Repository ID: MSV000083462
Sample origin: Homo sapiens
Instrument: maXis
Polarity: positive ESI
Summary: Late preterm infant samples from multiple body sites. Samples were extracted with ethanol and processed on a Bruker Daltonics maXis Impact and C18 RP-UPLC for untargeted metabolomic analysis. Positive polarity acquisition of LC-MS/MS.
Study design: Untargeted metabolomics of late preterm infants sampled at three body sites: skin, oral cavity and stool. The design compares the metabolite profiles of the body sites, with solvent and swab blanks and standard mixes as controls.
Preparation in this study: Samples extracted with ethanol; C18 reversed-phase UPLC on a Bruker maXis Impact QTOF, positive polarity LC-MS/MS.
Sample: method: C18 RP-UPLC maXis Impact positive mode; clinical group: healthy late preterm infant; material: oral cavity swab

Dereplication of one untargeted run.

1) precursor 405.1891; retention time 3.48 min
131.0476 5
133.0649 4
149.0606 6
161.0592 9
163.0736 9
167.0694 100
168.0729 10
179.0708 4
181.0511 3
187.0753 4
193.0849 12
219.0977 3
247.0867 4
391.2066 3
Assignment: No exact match. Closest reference: Planaic acid, CCCCCc1cc(OC(=O)c2c(CCCCC)cc(OC)cc2OC)cc(OC)c1C(=O)O ([M+H]+ 473.2534), shifted by -68.0626 (-C5H8). (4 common, 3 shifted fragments) Likely C22H28O7, observed as [M+H]+. The formula is firmer than the structure.
Assigned peaks: m/z 149.0606 C9H9O2+ | m/z 163.0736 C10H11O2+ | m/z 167.0694 C9H11O3+ | m/z 179.0708 C10H11O3+ | m/z 193.0849 C11H13O3+

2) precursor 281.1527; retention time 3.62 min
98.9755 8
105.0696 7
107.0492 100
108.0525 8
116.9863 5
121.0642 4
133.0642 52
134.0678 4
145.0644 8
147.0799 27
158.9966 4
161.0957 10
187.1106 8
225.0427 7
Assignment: Ion formula C19H21O2+; adduct and structure open. (p = 0.99).
Assigned peaks: m/z 105.0696 C8H9+ | m/z 107.0492 C7H7O+ | m/z 121.0642 C8H9O+ | m/z 133.0642 C9H9O+ | m/z 145.0644 C10H9O+ | m/z 147.0799 C10H11O+ | m/z 161.0957 C11H13O+ | m/z 187.1106 C13H15O+ (C6H6O lost)

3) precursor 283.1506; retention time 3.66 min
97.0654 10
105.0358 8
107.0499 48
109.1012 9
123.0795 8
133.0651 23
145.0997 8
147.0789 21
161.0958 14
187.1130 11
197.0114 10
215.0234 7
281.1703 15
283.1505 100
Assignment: Unassigned.

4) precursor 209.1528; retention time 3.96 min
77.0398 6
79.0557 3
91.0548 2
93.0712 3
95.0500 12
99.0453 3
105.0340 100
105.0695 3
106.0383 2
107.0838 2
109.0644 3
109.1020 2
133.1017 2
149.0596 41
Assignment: Ion formula C13H21O2+; adduct and structure open. (p = 1.00).
Assigned peaks: m/z 77.0398 C6H5+ | m/z 95.0500 C6H7O+ | m/z 105.0340 C7H5O+

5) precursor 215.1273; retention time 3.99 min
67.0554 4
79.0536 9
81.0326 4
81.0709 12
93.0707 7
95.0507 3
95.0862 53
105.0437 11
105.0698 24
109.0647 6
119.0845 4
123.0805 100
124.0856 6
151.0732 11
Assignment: C11H19O4+; most likely C11H18O4 as [M+H]+. No structure assigned. (p = 0.98).
Assigned peaks: m/z 79.0536 C6H7+ | m/z 81.0326 C5H5O+ | m/z 81.0709 C6H9+ | m/z 93.0707 C7H9+ | m/z 95.0862 C7H11+ | m/z 105.0698 C8H9+ | m/z 109.0647 C7H9O+ | m/z 119.0845 C9H11+ (C2H8O4 lost) | m/z 123.0805 C8H11O+ (C3H8O3 lost) | m/z 151.0732 C9H11O2+ (C2H8O2 lost)

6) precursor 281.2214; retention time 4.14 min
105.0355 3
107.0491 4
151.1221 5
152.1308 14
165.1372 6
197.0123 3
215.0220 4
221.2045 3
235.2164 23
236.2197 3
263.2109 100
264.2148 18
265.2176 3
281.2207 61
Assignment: C16H29N2O2+; most likely C16H28N2O2 as [M+H]+. No structure assigned. (p = 0.97).
Assigned peaks: m/z 151.1221 C9H15N2+ | m/z 165.1372 C10H17N2+ | m/z 235.2164 C15H27N2+ (CH2O2 lost) | m/z 263.2109 C16H27N2O+ (H2O lost) | m/z 281.2207 C16H29N2O2+ (precursor)

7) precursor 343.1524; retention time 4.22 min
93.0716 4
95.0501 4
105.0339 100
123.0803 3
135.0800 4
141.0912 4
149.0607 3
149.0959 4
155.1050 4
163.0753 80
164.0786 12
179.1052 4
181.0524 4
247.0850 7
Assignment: Ion formula C20H23O5+; adduct and structure open. (p = 0.99).
Assigned peaks: m/z 105.0339 C7H5O+ | m/z 135.0800 C9H11O+ | m/z 163.0753 C10H11O2+
Chance of each structure for C20H22O5 [M+H]+: Di(propylene glycol) dibenzoate, CC(COCC(C)OC(=O)c1ccccc1)OC(=O)c1ccccc1 (0.30) | 2-(2-benzoyloxypropoxy)propyl benzoate, CC(COC(=O)c1ccccc1)OCC(C)OC(=O)c1ccccc1 (0.22) | 3-(3-benzoyloxypropoxy)propyl benzoate, O=C(OCCCOCCCOC(=O)c1ccccc1)c1ccccc1 (0.12) | 2-(1-benzoyloxypropan-2-yloxy)propyl benzoate, CC(COC(=O)c1ccccc1)OC(C)COC(=O)c1ccccc1 (0.06) | none of these (0.30)

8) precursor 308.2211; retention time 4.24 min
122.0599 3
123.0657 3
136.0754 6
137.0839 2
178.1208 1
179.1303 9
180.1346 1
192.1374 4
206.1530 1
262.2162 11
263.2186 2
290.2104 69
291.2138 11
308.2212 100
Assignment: C18H30NO3+; most likely C18H29NO3 as [M+H]+. No structure assigned. (p = 1.00).
Assigned peaks: m/z 122.0599 C7H8NO+ | m/z 136.0754 C8H10NO+ | m/z 192.1374 C12H18NO+ | m/z 262.2162 C17H28NO+ (CH2O2 lost) | m/z 290.2104 C18H28NO2+ (H2O lost) | m/z 308.2212 C18H30NO3+ (precursor)
Chance of each structure for C18H29NO3 [M+H]+: 1-hydroxy-12-(5-hydroxy-6-methylpyridin-2-yl)dodecan-6-one, Cc1nc(CCCCCCC(=O)CCCCCO)ccc1O (0.07) | CCCCCc1nc(CCCCCCCC(=O)O)ccc1O (in silico) (0.06) | none of these (0.87)

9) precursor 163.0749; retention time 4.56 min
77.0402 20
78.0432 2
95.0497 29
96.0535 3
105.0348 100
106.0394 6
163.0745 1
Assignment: Ion formula C10H11O2+; adduct and structure open. (p = 1.00).
Assigned peaks: m/z 77.0402 C6H5+ (C4H6O2 lost) | m/z 95.0497 C6H7O+ (C4H4O lost) | m/z 105.0348 C7H5O+ (C3H6O lost) | m/z 163.0745 C10H11O2+ (precursor)
Chance of each structure: Allyl benzoate, C=CCOC(=O)c1ccccc1 as [M+H]+ (0.20) | Benzoylacetone, CC(=O)CC(=O)c1ccccc1 as [M+H]+ (0.11) | 3-hydroxypropyl benzoate, O=C(OCCCO)c1ccccc1 as [M+H-H2O]+ (0.06) | none of these (0.63)

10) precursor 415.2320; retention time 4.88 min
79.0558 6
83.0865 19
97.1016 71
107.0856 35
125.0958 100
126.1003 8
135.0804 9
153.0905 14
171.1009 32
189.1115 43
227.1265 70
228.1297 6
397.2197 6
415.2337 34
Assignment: Ion formula C21H35O8+; adduct and structure open. (p = 0.96).
Assigned peaks: m/z 79.0558 C6H7+ | m/z 83.0865 C6H11+ | m/z 97.1016 C7H13+ | m/z 107.0856 C8H11+ | m/z 125.0958 C8H13O+ | m/z 135.0804 C9H11O+ | m/z 153.0905 C9H13O2+ | m/z 171.1009 C9H15O3+ | m/z 189.1115 C9H17O4+ | m/z 227.1265 C12H19O4+ | m/z 397.2197 C21H33O7+ (H2O lost) | m/z 415.2337 C21H35O8+ (precursor)

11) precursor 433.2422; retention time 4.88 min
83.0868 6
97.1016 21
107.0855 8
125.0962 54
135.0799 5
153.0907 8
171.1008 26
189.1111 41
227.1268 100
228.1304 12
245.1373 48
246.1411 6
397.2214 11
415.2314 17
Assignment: Ion formula probably C21H37O9+.
Assigned peaks: m/z 83.0868 C6H11+ | m/z 97.1016 C7H13+ | m/z 107.0855 C8H11+ | m/z 125.0962 C8H13O+ | m/z 135.0799 C9H11O+ | m/z 153.0907 C9H13O2+ | m/z 171.1008 C9H15O3+ | m/z 189.1111 C9H17O4+ | m/z 227.1268 C12H19O4+ | m/z 245.1373 C12H21O5+ | m/z 397.2214 C21H33O7+ (2 H2O lost) | m/z 415.2314 C21H35O8+ (H2O lost)

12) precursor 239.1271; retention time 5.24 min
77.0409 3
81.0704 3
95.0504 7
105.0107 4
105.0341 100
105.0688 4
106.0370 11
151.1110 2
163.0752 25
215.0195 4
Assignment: C13H19O4+; most likely C13H18O4 as [M+H]+. No structure assigned. (p = 0.99).
Assigned peaks: m/z 95.0504 C6H7O+ | m/z 105.0341 C7H5O+ | m/z 163.0752 C10H11O2+ (C3H8O2 lost)
Chance of each structure for C13H18O4 [M+H]+: 1-(2-hydroxypropoxy)propan-2-yl benzoate, CC(O)COCC(C)OC(=O)c1ccccc1 (0.12) | 3-(3-hydroxypropoxy)propyl benzoate, O=C(OCCCOCCCO)c1ccccc1 (0.09) | 2-(2-hydroxypropoxy)propyl benzoate, CC(O)COC(C)COC(=O)c1ccccc1 (0.08) | 1-(1-hydroxypropan-2-yloxy)propan-2-yl benzoate, CC(CO)OCC(C)OC(=O)c1ccccc1 (0.05) | 2-(1-hydroxypropan-2-yloxy)propyl benzoate, CC(CO)OC(C)COC(=O)c1ccccc1 (0.04) | none of these (0.62)
